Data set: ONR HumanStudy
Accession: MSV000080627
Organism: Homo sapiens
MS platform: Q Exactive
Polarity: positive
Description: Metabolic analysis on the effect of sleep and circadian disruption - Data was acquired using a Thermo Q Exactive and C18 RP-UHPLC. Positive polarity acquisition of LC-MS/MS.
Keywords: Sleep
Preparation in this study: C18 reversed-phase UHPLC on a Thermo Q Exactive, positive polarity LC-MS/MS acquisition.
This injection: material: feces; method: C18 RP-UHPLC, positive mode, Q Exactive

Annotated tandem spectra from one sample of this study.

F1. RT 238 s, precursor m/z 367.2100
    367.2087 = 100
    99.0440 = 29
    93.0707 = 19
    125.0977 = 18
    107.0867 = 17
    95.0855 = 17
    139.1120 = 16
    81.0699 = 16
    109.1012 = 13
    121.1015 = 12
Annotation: C18H32NaO6+; most likely C18H32O6 as [M+Na]+. No structure assigned. This ion alone may not settle the call.
Peak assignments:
m/z 367.2087 C18H32NaO6+ (precursor)
m/z 139.1120 C9H15O+
m/z 121.1015 C9H13+
m/z 109.1012 C8H13+
m/z 107.0867 C8H11+
m/z 99.0440 C5H7O2+
m/z 95.0855 C7H11+
m/z 93.0707 C7H9+
m/z 81.0699 C6H9+

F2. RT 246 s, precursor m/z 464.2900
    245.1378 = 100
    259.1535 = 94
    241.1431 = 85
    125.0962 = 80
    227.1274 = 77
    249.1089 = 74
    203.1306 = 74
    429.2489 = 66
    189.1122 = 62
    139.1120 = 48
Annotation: The ion is C22H42NO9+. Class: Glycerolipids.
Peak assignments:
m/z 429.2489 C22H37O8+ loss of H2O + NH3
m/z 259.1535 C13H23O5+
m/z 245.1378 C12H21O5+
m/z 241.1431 C13H21O4+
m/z 227.1274 C12H19O4+
m/z 189.1122 C9H17O4+
m/z 139.1120 C9H15O+

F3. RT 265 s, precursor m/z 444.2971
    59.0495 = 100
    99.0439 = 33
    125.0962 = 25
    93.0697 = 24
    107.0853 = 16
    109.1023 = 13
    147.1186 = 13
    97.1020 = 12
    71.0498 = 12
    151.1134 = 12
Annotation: C23H42NO7+; most likely C23H38O7 as [M+NH4]+. No structure assigned.
Peak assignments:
m/z 109.1023 C8H13+
m/z 107.0853 C8H11+
m/z 99.0439 C5H7O2+
m/z 97.1020 C7H13+
m/z 93.0697 C7H9+
m/z 71.0498 C4H7O+
m/z 59.0495 C3H7O+

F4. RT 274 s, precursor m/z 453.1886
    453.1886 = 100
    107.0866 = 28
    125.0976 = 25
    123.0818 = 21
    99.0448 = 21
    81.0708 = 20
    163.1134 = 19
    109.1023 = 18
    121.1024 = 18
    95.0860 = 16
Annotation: The ion is C24H30NaO7+. This ion alone may not settle the call.
Peak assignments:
m/z 453.1886 C24H30NaO7+ (precursor)
m/z 123.0818 C8H11O+
m/z 121.1024 C9H13+
m/z 109.1023 C8H13+
m/z 107.0866 C8H11+
m/z 99.0448 C5H7O2+
m/z 95.0860 C7H11+
m/z 81.0708 C6H9+

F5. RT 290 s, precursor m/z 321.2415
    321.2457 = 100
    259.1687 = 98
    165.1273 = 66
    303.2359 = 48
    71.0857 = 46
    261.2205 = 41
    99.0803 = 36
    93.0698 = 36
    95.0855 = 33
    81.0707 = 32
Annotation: The ion is C20H33O3+.
Peak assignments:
m/z 321.2457 C20H33O3+ (precursor)
m/z 261.2205 C18H29O+ loss of C2H4O2
m/z 259.1687 C17H23O2+ loss of C3H10O
m/z 165.1273 C11H17O+ loss of C9H16O2
m/z 99.0803 C6H11O+
m/z 95.0855 C7H11+
m/z 93.0698 C7H9+
m/z 81.0707 C6H9+
m/z 71.0857 C5H11+

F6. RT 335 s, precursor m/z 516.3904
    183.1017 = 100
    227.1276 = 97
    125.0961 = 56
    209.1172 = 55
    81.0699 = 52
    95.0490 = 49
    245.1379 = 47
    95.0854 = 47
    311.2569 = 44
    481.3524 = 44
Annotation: The ion is C28H54NO7+. Class: Glycerolipids.
Peak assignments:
m/z 481.3524 C28H49O6+ loss of H2O + NH3
m/z 311.2569 C19H35O3+
m/z 245.1379 C12H21O5+
m/z 227.1276 C12H19O4+
m/z 209.1172 C12H17O3+
m/z 183.1017 C10H15O3+
m/z 95.0854 C7H11+
m/z 95.0490 C6H7O+
m/z 81.0699 C6H9+

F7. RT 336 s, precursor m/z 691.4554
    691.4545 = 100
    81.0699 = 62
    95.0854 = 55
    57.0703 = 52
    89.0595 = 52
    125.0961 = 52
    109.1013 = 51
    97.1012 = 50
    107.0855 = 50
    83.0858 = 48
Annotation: C34H68NaO12+; most likely C34H68O12 as [M+Na]+. No structure assigned. Class: Carboxylic acids and derivatives. This ion alone may not settle the call.
Peak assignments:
m/z 691.4545 C34H68NaO12+ (precursor)
m/z 109.1013 C8H13+
m/z 107.0855 C8H11+
m/z 97.1012 C7H13+
m/z 95.0854 C7H11+
m/z 89.0595 C4H9O2+
m/z 83.0858 C6H11+
m/z 81.0699 C6H9+
m/z 57.0703 C4H9+

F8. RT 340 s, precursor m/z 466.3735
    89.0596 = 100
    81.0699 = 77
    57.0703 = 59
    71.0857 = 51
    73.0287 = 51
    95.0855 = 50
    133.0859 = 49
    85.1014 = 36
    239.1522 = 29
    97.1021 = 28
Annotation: The ion is C24H52NO7+.
Peak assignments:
m/z 97.1021 C7H13+
m/z 95.0855 C7H11+
m/z 85.1014 C6H13+
m/z 81.0699 C6H9+
m/z 73.0287 C3H5O2+
m/z 71.0857 C5H11+
m/z 57.0703 C4H9+

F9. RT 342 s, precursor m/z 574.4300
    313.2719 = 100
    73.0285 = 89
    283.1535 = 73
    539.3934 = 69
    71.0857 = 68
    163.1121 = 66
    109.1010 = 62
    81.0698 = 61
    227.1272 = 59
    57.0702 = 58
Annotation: The ion is C31H60NO8+.
Peak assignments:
m/z 539.3934 C31H55O7+ loss of H2O + NH3
m/z 313.2719 C19H37O3+
m/z 283.1535 C15H23O5+
m/z 227.1272 C12H19O4+
m/z 163.1121 C11H15O+
m/z 109.1010 C8H13+
m/z 81.0698 C6H9+
m/z 73.0285 C3H5O2+
m/z 71.0857 C5H11+
m/z 57.0702 C4H9+

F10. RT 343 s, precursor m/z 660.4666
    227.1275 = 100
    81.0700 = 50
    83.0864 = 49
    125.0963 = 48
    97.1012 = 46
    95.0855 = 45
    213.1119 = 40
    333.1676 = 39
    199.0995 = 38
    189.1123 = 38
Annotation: The ion is C35H66NO10+. Class: Glycerolipids.
Peak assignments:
m/z 333.1676 C19H25O5+
m/z 227.1275 C12H19O4+
m/z 213.1119 C11H17O4+
m/z 189.1123 C9H17O4+
m/z 97.1012 C7H13+
m/z 95.0855 C7H11+
m/z 83.0864 C6H11+
m/z 81.0700 C6H9+

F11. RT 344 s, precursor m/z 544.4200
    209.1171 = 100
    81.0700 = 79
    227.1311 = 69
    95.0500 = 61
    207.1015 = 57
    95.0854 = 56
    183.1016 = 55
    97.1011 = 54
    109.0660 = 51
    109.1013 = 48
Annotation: The ion is C30H58NO7+.
Peak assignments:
m/z 209.1171 C12H17O3+
m/z 207.1015 C12H15O3+
m/z 183.1016 C10H15O3+
m/z 109.1013 C8H13+
m/z 109.0660 C7H9O+
m/z 97.1011 C7H13+
m/z 95.0854 C7H11+
m/z 95.0500 C6H7O+
m/z 81.0700 C6H9+

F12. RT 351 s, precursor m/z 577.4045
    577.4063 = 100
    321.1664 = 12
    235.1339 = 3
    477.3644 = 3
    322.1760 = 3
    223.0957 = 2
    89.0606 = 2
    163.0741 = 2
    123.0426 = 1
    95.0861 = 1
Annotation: C32H58NaO7+; most likely C32H58O7 as [M+Na]+. No structure assigned.
Peak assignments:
m/z 577.4063 C32H58NaO7+ (precursor)
m/z 321.1664 C16H26NaO5+
m/z 235.1339 C14H19O3+
m/z 95.0861 C7H11+

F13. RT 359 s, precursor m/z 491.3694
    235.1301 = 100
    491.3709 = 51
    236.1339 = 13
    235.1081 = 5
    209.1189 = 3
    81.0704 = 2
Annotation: C28H52NaO5+; most likely C28H52O5 as [M+Na]+. No structure assigned.
Peak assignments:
m/z 491.3709 C28H52NaO5+ (precursor)
m/z 235.1301 C12H20NaO3+

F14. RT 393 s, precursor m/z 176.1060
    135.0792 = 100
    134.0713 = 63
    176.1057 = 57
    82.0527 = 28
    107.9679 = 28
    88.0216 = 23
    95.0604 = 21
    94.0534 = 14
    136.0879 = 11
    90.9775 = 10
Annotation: The ion is C9H15NNaO+. This ion alone may not settle the call.
